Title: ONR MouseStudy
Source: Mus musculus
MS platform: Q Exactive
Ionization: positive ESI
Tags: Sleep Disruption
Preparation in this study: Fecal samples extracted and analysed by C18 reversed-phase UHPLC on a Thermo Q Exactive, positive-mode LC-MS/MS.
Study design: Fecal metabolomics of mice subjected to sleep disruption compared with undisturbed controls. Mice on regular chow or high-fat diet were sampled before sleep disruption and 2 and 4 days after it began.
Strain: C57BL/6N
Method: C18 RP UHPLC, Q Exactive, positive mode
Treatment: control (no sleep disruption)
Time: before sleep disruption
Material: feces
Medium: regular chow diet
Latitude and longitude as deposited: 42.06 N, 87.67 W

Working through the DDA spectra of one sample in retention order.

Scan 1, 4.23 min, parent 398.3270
vs (>70%) at m/z 398.3270 [precursor].
m (10-30%) at m/z 102.0914 [C5H12NO+].
w (<10%) at m/z 55.0548 [C4H7+]	60.0813 [C3H10N+]	67.0547 [C5H7+]	69.0703 [C5H9+]	71.0859 [C5H11+]	73.0287 [C3H5O2+]	79.0546 [C6H7+]	81.0701 [C6H9+]	83.0857 [C6H11+]	93.0698 [C7H9+]	95.0855 [C7H11+]	99.0806 [C6H11O+]	104.1071 [C5H14NO+]	107.0857 [C8H11+]	109.1013 [C8H13+]	119.0857 [C9H11+]	121.1014	133.1009	135.1172 [C10H15+]	227.1280 [C12H19O4+].
-> The ion is C23H44NO4+. Confidence 0.97.

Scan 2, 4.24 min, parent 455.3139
vs (>70%) at m/z 95.0856 [C7H11+]	159.1170 [C12H15+].
s (30-70%) at m/z 81.0701 [C6H9+]	107.0856 [C8H11+]	109.1012 [C8H13+]	119.0856 [C9H11+]	121.1013	133.1013	135.1169 [C10H15+]	145.1013 [C11H13+]	147.1171 [C11H15+]	149.1326 [C11H17+]	161.1327 [C12H17+]	163.1483 [C12H19+]	173.1326 [C13H17+]	175.1483 [C13H19+]	185.1327 [C14H17+]	187.1483 [C14H19+]	189.1638 [C14H21+]	201.1639 [C15H21+]	409.3111 [C28H41O2+ (loss of CH2O2)]	437.3044 [C29H41O3+ (loss of H2O)].
-> Level 3: related to the [M+H-H2O]+ ion of Asiatic Acid, CC1CCC2(C(=O)O)CCC3(C)C(=CCC4C5(C)CC(O)C(O)C(C)(CO)C5CCC43C)C2C1C, with -CH4 (-16.0313 Da). That gives C29H43O4+. The formula is firmer than the structure.

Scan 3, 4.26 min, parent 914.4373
vs (>70%) at m/z 457.3313 [C29H45O4+].
s (30-70%) at m/z 141.0182 [C6H5O4+]	187.1482 [C14H19+]	189.1639 [C14H21+]	203.1794 [C15H23+]	439.3200 [C29H43O3+].
m (10-30%) at m/z 85.0286 [C4H5O2+]	97.0285 [C5H5O2+]	159.0290 [C6H7O5+]	161.1329 [C12H17+]	163.1484 [C12H19+]	175.1477 [C13H19+]	177.1638 [C13H21+]	201.1636 [C15H21+]	205.1585 [C14H21O+]	245.0290 [C9H9O8+]	247.1698 [C16H23O2+]	263.0396 [C9H11O9+]	393.3155 [C28H41O+]	411.3279 [C28H43O2+]	421.3097 [C29H41O2+]	458.3339.
-> Likely formula C44H64O19 ([M+NH4]+, ion C44H68NO19+). Confidence 0.92.

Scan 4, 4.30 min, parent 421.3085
vs (>70%) at m/z 173.1326 [C13H17+]	199.1481 [C15H19+]	213.1640 [C16H21+].
s (30-70%) at m/z 81.0701 [C6H9+]	95.0856 [C7H11+]	109.1013 [C8H13+]	121.1012	131.0857 [C10H11+]	135.1168 [C10H15+]	145.1012 [C11H13+]	187.1481 [C14H19+]	267.2105 [C20H27+]	421.3061 [precursor].
m (10-30%) at m/z 107.0856 [C8H11+]	119.0856 [C9H11+]	157.1011 [C12H13+]	159.1172 [C12H15+]	163.1481 [C12H19+]	171.1168 [C13H15+]	185.1326 [C14H17+]	239.1803 [C18H23+]	253.1945 [C19H25+].
-> The ion is C29H41O2+. Confidence 0.96.

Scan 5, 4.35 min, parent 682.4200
vs (>70%) at m/z 457.3316 [C29H45O4+].
s (30-70%) at m/z 177.1643 [C13H21+]	187.1477 [C14H19+]	205.1591 [C14H21O+]	458.3358.
m (10-30%) at m/z 95.0857 [C7H11+]	107.0857 [C8H11+]	119.0860 [C9H11+]	121.1016	133.1013	135.1169 [C10H15+]	140.0684	163.1486 [C12H19+]	180.1023 [C10H14NO2+]	189.1638 [C14H21+]	201.1637 [C15H21+]	203.1797 [C15H23+]	261.1847 [C17H25O2+]	393.3147 [C28H41O+]	411.3273 [C28H43O2+]	421.3099	439.3209 [C29H43O3+].
-> The ion is C36H60NO11+. Confidence 0.99.

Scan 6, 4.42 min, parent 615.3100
vs (>70%) at m/z 202.0838 [C10H13NNaO2+]	313.1518.
s (30-70%) at m/z 325.1522.
m (10-30%) at m/z 81.0700 [C6H9+]	149.0962 [C10H13O+]	314.1558.
w (<10%) at m/z 67.0547 [C5H7+]	93.0700 [C7H9+]	95.0857 [C7H11+]	107.0856 [C8H11+]	109.1013 [C8H13+]	125.0960 [C8H13O+]	126.0222	135.1167 [C10H15+]	140.0680 [C5H11NNaO2+]	146.0582 [C7H9NNaO+]	203.0877	293.2108 [C18H29O3+]	463.2708	615.3170 [precursor].
-> Likely formula C33H44N4O6 ([M+Na]+, ion C33H44N4NaO6+). Confidence 0.91.
Candidates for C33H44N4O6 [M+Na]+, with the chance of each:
- Urobilinogen, CCC1=C(C)C(Cc2[nH]c(Cc3[nH]c(CC4NC(=O)C(C)=C4CC)c(C)c3CCC(=O)O)c(CCC(=O)O)c2C)NC1=O, p=50%
- CCC1=C(C)C(Cc2[nH]c(Cc3[nH]c(CC4NC(=O)C(CC)=C4C)c(C)c3CCC(=O)O)c(CCC(=O)O)c2C)NC1=O, p=8%
- other, p=42%

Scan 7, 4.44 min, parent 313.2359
vs (>70%) at m/z 81.0701 [C6H9+]	95.0856 [C7H11+]	121.1013	277.2160 [C18H29O2+ (loss of 2 H2O)]	295.2260 [C18H31O3+ (loss of H2O)].
s (30-70%) at m/z 55.0549 [C4H7+]	67.0547 [C5H7+]	71.0859 [C5H11+]	79.0545 [C6H7+]	83.0856 [C6H11+]	93.0700 [C7H9+]	97.1011 [C7H13+]	99.0806 [C6H11O+]	107.0856 [C8H11+]	109.1013 [C8H13+]	119.0853 [C9H11+]	125.0958 [C8H13O+]	133.1011	135.1168 [C10H15+]	137.0964 [C9H13O+]	139.1120 [C9H15O+]	149.1330 [C11H17+].
-> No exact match. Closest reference: FA 18:2;O3 ([M+H-H2O]+ 311.2217), shifted by +2.0157 (+H2). That gives C18H33O4+. Most simply two more hydrogens (a reduced form), position undetermined. Treat the relationship as a lead only.

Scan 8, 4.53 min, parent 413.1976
vs (>70%) at m/z 209.1150 [C10H18NaO3+]	333.2397 [C19H34NaO3+ (loss of SO3)].
s (30-70%) at m/z 315.2290 [C19H32NaO2+ (loss of H2O4S)].
m (10-30%) at m/z 67.0547 [C5H7+]	69.0702 [C5H9+]	81.0701 [C6H9+]	85.0286 [C4H5O2+]	93.0697 [C7H9+]	95.0856 [C7H11+]	99.0803 [C6H11O+]	107.0855 [C8H11+]	109.1014 [C8H13+]	119.0853 [C9H11+]	121.1011	133.1010	249.1465 [C13H22NaO3+]	271.2260 [C16H31O3+]	316.2333	331.2245 [C19H32NaO3+ (loss of H2O3S)]	334.2438	349.2345 [C19H34NaO4+ (loss of O2S)]	413.2018.
-> Likely formula C19H34O6S ([M+Na]+, ion C19H34NaO6S+). Confidence 0.92.

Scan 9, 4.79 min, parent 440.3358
vs (>70%) at m/z 85.0285 [C4H5O2+]	440.3367 [precursor].
s (30-70%) at m/z 81.0700 [C6H9+]	95.0855 [C7H11+]	109.1012 [C8H13+].
m (10-30%) at m/z 60.0812 [C3H10N+]	67.0545 [C5H7+]	93.0698 [C7H9+]	105.0699 [C8H9+]	107.0855 [C8H11+]	119.0856 [C9H11+]	121.1011	123.1169 [C9H15+]	133.1013	135.1167 [C10H15+]	145.1009 [C11H13+]	147.1167 [C11H15+]	149.1322 [C11H17+]	159.1170 [C12H15+]	161.1327 [C12H17+]	173.1323 [C13H17+]	175.1483 [C13H19+].
-> Level 3: CAR 18:2;O | C25H45NO5 | [M+H]+.

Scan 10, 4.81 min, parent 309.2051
vs (>70%) at m/z 291.1951 [C18H27O3+ (loss of H2O)].
s (30-70%) at m/z 67.0546 [C5H7+]	71.0859	81.0700 [C6H9+]	93.0699 [C7H9+]	95.0856 [C7H11+]	99.0804 [C6H11O+]	107.0855 [C8H11+]	309.2058 [precursor].
m (10-30%) at m/z 79.0545 [C6H7+]	91.0541 [C7H7+]	109.1011 [C8H13+]	119.0856 [C9H11+]	121.1011	123.0800 [C8H11O+]	125.0963 [C8H13O+]	133.1012	193.1225	263.1990 [C17H27O2+ (loss of CH2O2)]	273.1842 [C18H25O2+ (loss of 2 H2O)]	277.2155	292.1982.
-> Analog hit: FA 18:2;O3 | [M+H-2H2O]+ | delta +15.9949 | +O. That gives C18H29O4+. Suggests an extra oxygen (hydroxylated or oxidized form). The scaffold is a hypothesis.

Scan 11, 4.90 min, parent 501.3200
vs (>70%) at m/z 81.0700 [C6H9+]	95.0855 [C7H11+].
s (30-70%) at m/z 67.0547 [C5H7+]	69.0702 [C5H9+]	71.0859	93.0699 [C7H9+]	99.0804	107.0854 [C8H11+]	109.1014 [C8H13+]	119.0855 [C9H11+]	121.1011	125.0961	133.1012	145.1015 [C11H13+]	147.1169 [C11H15+]	159.1166 [C12H15+]	175.1485 [C13H19+]	437.3057	465.3013	501.3163 [precursor].
m (10-30%) at m/z 105.0700 [C8H9+]	161.1325 [C12H17+].
-> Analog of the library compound (CC1(C(=O)O)CCC2(C)CCC3(C)C(=C2C1)CC(=O)C1C2(C)CCC(=O)C(C)(C)C2CCC13C); mass difference +31.9898, +O2. Likely C30H44O6, observed as [M+H]+. The link is tentative.

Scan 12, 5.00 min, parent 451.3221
vs (>70%) at m/z 95.0856 [C7H11+]	121.1012	147.1169 [C11H15+].
s (30-70%) at m/z 81.0701 [C6H9+]	93.0700 [C7H9+]	105.0700 [C8H9+]	107.0856 [C8H11+]	109.1013 [C8H13+]	119.0856 [C9H11+]	133.1012	135.1167 [C10H15+]	140.0683	145.1011 [C11H13+]	147.0442	159.1171 [C12H15+]	161.1326 [C12H17+]	173.1326 [C13H17+]	175.1481 [C13H19+]	203.1432 [C14H19O+]	221.1534 [C14H21O2+]	290.2193	451.3241 [precursor].
-> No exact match. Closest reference: a known compound, CC(=CCCC(C)C1CCC2(C)C3=CCC4C(C)(C)C(=O)CCC4(C)C3CCC12C)C(=O)O ([M+H]+ 455.3520), shifted by -4.0313 (-H4). Likely C30H42O3, observed as [M+H]+. The formula is firmer than the structure.

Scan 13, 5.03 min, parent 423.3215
vs (>70%) at m/z 95.0856 [C7H11+]	145.1013 [C11H13+]	177.1638 [C13H21+]	187.1483 [C14H19+].
s (30-70%) at m/z 81.0701 [C6H9+]	105.0700 [C8H9+]	107.0856 [C8H11+]	109.1012 [C8H13+]	119.0856 [C9H11+]	121.1013	131.0855 [C10H11+]	133.1012	147.1169 [C11H15+]	149.1327 [C11H17+]	159.1169 [C12H15+]	161.1325 [C12H17+]	173.1327 [C13H17+]	175.1481 [C13H19+]	189.1638 [C14H21+]	201.1638 [C15H21+]	203.1797 [C15H23+]	423.3263 [precursor].
-> The ion is C29H43O2+. Confidence 1.00.

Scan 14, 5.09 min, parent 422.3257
vs (>70%) at m/z 85.0285 [C4H5O2+].
s (30-70%) at m/z 81.0701 [C6H9+]	95.0855 [C7H11+]	109.1012 [C8H13+]	422.3252 [precursor].
m (10-30%) at m/z 60.0813 [C3H10N+]	67.0546 [C5H7+]	69.0703 [C5H9+]	93.0699 [C7H9+]	107.0856 [C8H11+]	119.0856 [C9H11+]	121.1013	133.1011	135.1168 [C10H15+]	145.1011 [C11H13+]	147.1168 [C11H15+]	149.1327 [C11H17+]	159.1171 [C12H15+]	161.1326 [C12H17+]	173.1323 [C13H17+]	175.1483 [C13H19+]	201.1640 [C15H21+].
-> The ion is C25H44NO4+. Likely class: Fatty Acyls. Confidence 1.00.

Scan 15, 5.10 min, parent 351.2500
vs (>70%) at m/z 351.2512 [precursor].
s (30-70%) at m/z 67.0546 [C5H7+]	69.0702 [C5H9+]	71.0857 [C5H11+]	79.0543 [C6H7+]	81.0700 [C6H9+]	93.0700 [C7H9+]	95.0490 [C6H7O+]	95.0856 [C7H11+]	105.0700 [C8H9+]	107.0856 [C8H11+]	109.1012 [C8H13+]	121.1013	133.1011	135.1171 [C10H15+]	151.1119 [C10H15O+]	277.2164 [C18H29O2+ (loss of CH7NaO2)]	292.2268	293.2101.
m (10-30%) at m/z 83.0856 [C6H11+]	89.0598	161.1326 [C12H17+].
-> Tentative composition C19H36NaO4+. This ion alone may not settle the call. Confidence 0.90.

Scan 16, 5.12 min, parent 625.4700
vs (>70%) at m/z 277.2157 [C18H29O2+]	295.2262 [C18H31O3+].
s (30-70%) at m/z 67.0546 [C5H7+]	71.0858 [C5H11+]	81.0701 [C6H9+]	83.0857 [C6H11+]	93.0700 [C7H9+]	95.0855 [C7H11+]	97.1013 [C7H13+]	99.0805 [C6H11O+]	107.0856 [C8H11+]	109.1012 [C8H13+]	119.0858 [C9H11+]	121.1014	125.0962 [C8H13O+]	151.1118 [C10H15O+]	625.4765.
m (10-30%) at m/z 69.0702 [C5H9+]	79.0544 [C6H7+]	133.1012	147.1168 [C11H15+]	293.2102 [C18H29O3+].
-> The ion is C36H65O8+. Confidence 0.96.

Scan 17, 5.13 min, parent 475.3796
vs (>70%) at m/z 95.0856 [C7H11+].
s (30-70%) at m/z 81.0700 [C6H9+]	107.0856 [C8H11+]	109.1012 [C8H13+]	119.0855 [C9H11+]	121.1012	123.1168 [C9H15+]	133.1012	135.1167 [C10H15+]	149.1325 [C11H17+]	165.0911 [C10H13O2+]	175.1483 [C13H19+].
m (10-30%) at m/z 69.0702 [C5H9+]	93.0699 [C7H9+]	111.0805 [C7H11O+]	147.1170 [C11H15+]	159.1169 [C12H15+]	161.1327 [C12H17+]	163.1484 [C12H19+]	177.1641 [C13H21+]	189.1638 [C14H21+]	193.1590 [C13H21O+].
-> The ion is C30H51O4+. Likely class: Prenol lipids. Confidence 1.00.

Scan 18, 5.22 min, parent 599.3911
vs (>70%) at m/z 127.0390 [C6H7O3+].
s (30-70%) at m/z 81.0701 [C6H9+]	95.0856 [C7H11+]	107.0855 [C8H11+]	109.1012 [C8H13+]	121.1013	147.1168 [C11H15+].
m (10-30%) at m/z 67.0546 [C5H7+]	93.0699 [C7H9+]	105.0700 [C8H9+]	119.0856 [C9H11+]	133.1013	135.1170 [C10H15+]	149.1328 [C11H17+]	159.1170 [C12H15+]	161.1324 [C12H17+]	173.1325 [C13H17+]	175.1482 [C13H19+]	177.1277 [C12H17O+]	189.1641 [C14H21+]	203.1431 [C14H19O+]	203.1792 [C15H23+].
-> Likely formula C36H54O7 ([M+H]+, ion C36H55O7+). Confidence 0.71.

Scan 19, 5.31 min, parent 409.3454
vs (>70%) at m/z 95.0856 [C7H11+]	109.1012 [C8H13+].
s (30-70%) at m/z 81.0701 [C6H9+]	105.0699 [C8H9+]	107.0856 [C8H11+]	119.0855 [C9H11+]	121.1012	123.0442	123.1167 [C9H15+]	133.1012	135.1168 [C10H15+]	149.1326 [C11H17+]	159.1170 [C12H15+]	161.1327 [C12H17+]	175.1481 [C13H19+]	177.1639 [C13H21+]	189.1639 [C14H21+]	201.1639 [C15H21+]	215.1797 [C16H23+]	409.3479 [precursor].
m (10-30%) at m/z 145.1012 [C11H13+]	147.1169 [C11H15+].
-> Level 3: related to the [M+H-H2O]+ ion of Allobetulin, CC1(C)CCC23CCC4(C)C(CCC5C6(C)CCC(O)C(C)(C)C6CCC54C)C2C1OC3, with -CH4 (-16.0313 Da). That gives C29H45O+. The link is tentative.

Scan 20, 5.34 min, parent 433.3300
vs (>70%) at m/z 273.2210 [C19H29O+].
s (30-70%) at m/z 161.1326 [C12H17+]	255.2106 [C19H27+].
m (10-30%) at m/z 179.0372	274.2244	415.3207 [C27H43O3+ (loss of H2O)].
w (<10%) at m/z 85.0649 [C5H9O+]	95.0855 [C7H11+]	113.0597 [C6H9O2+]	120.0115	121.1011	122.0270	147.1167 [C11H15+]	159.1170 [C12H15+]	162.1359	196.0638	256.2141	357.2794 [C24H37O2+ (loss of C3H8O2)]	358.2413	416.3244	433.3347 [precursor].
-> Likely formula C27H44O4 ([M+H]+, ion C27H45O4+). Confidence 0.95.

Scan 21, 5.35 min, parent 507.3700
vs (>70%) at m/z 81.0701 [C6H9+]	95.0856 [C7H11+].
s (30-70%) at m/z 67.0546 [C5H7+]	69.0702 [C5H9+]	71.0858 [C5H11+]	83.0856 [C6H11+]	93.0700 [C7H9+]	97.1012 [C7H13+]	99.0804 [C6H11O+]	105.0698 [C8H9+]	107.0853 [C8H11+]	109.1014 [C8H13+]	119.0857 [C9H11+]	121.1013	133.1012	135.1169 [C10H15+]	145.1014 [C11H13+]	147.1168 [C11H15+]	149.1327 [C11H17+]	195.0030	277.2174 [C18H29O2+].
m (10-30%) at m/z 55.0548 [C4H7+].
-> The ion is C30H51O6+. Confidence 1.00.

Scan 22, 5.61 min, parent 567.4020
vs (>70%) at m/z 95.0855 [C7H11+].
s (30-70%) at m/z 67.0546 [C5H7+]	81.0701 [C6H9+]	93.0698 [C7H9+]	107.0854 [C8H11+]	109.1011 [C8H13+]	121.1011	123.1167 [C9H15+]	133.1010	135.1167 [C10H15+]	147.1169 [C11H15+]	161.1324 [C12H17+]	177.1631 [C13H21+]	201.1635 [C15H21+]	203.1796 [C15H23+]	423.3635 [C30H47O+].
m (10-30%) at m/z 69.0703 [C5H9+]	119.0855 [C9H11+]	127.0392 [C6H7O3+]	145.0492 [C6H9O4+]	149.1327 [C11H17+]	189.1636 [C14H21+].
-> The ion is C36H55O5+. Likely class: Prenol lipids. Confidence 0.97.

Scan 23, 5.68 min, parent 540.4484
vs (>70%) at m/z 89.0598.
s (30-70%) at m/z 133.0860.
m (10-30%) at m/z 57.0704 [C4H9+]	71.0859 [C5H11+]	85.1014 [C6H13+]	95.0854 [C7H11+]	177.1124	327.2014 [C14H31O8+].
w (<10%) at m/z 69.0702 [C5H9+]	81.0701 [C6H9+]	97.1014 [C7H13+]	101.0597 [C5H9O2+]	109.1010 [C8H13+]	121.1012.
-> Likely formula C28H58O8 ([M+NH4]+, ion C28H62NO8+). Likely class: Organooxygen compounds. Confidence 0.95.
Candidates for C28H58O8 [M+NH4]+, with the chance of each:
- CCCCCCCCCCCCCCOCCOCCOCCOCCOCCOCCOCCO, p=48%
- other, p=52%

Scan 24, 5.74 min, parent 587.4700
vs (>70%) at m/z 81.0700 [C6H9+]	95.0857 [C7H11+].
s (30-70%) at m/z 55.0548 [C4H7+]	67.0547 [C5H7+]	71.0860 [C5H11+]	83.0858 [C6H11+]	93.0701 [C7H9+]	97.1015 [C7H13+]	107.0857 [C8H11+]	109.1015 [C8H13+]	119.0856 [C9H11+]	121.1013	125.0961	133.1013	135.1172 [C10H15+]	161.1329 [C12H17+]	587.4622 [precursor].
m (10-30%) at m/z 69.0703 [C5H9+]	123.1167 [C9H15+]	131.0856 [C10H11+]	147.1171 [C11H15+]	149.1326 [C11H17+].
-> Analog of DG 36:6; mass difference -26.0157, -C2H2. That gives C37H62O5 ([M+H]+). The scaffold is a hypothesis.

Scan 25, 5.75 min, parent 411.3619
vs (>70%) at m/z 95.0855 [C7H11+]	109.1013 [C8H13+].
s (30-70%) at m/z 57.0704 [C4H9+]	69.0703 [C5H9+]	81.0701 [C6H9+]	107.0855 [C8H11+]	119.0855 [C9H11+]	121.1009	133.1012	135.1169 [C10H15+]	147.1172 [C11H15+]	149.1325 [C11H17+]	161.1327 [C12H17+]	175.1483 [C13H19+]	177.1638 [C13H21+]	189.1639 [C14H21+]	203.1796 [C15H23+]	411.3638 [precursor].
m (10-30%) at m/z 123.1171 [C9H15+]	163.1481 [C12H19+]	201.1640 [C15H21+]	217.1955 [C16H25+].
-> The ion is C29H47O+. Likely class: Prenol lipids. Confidence 1.00.
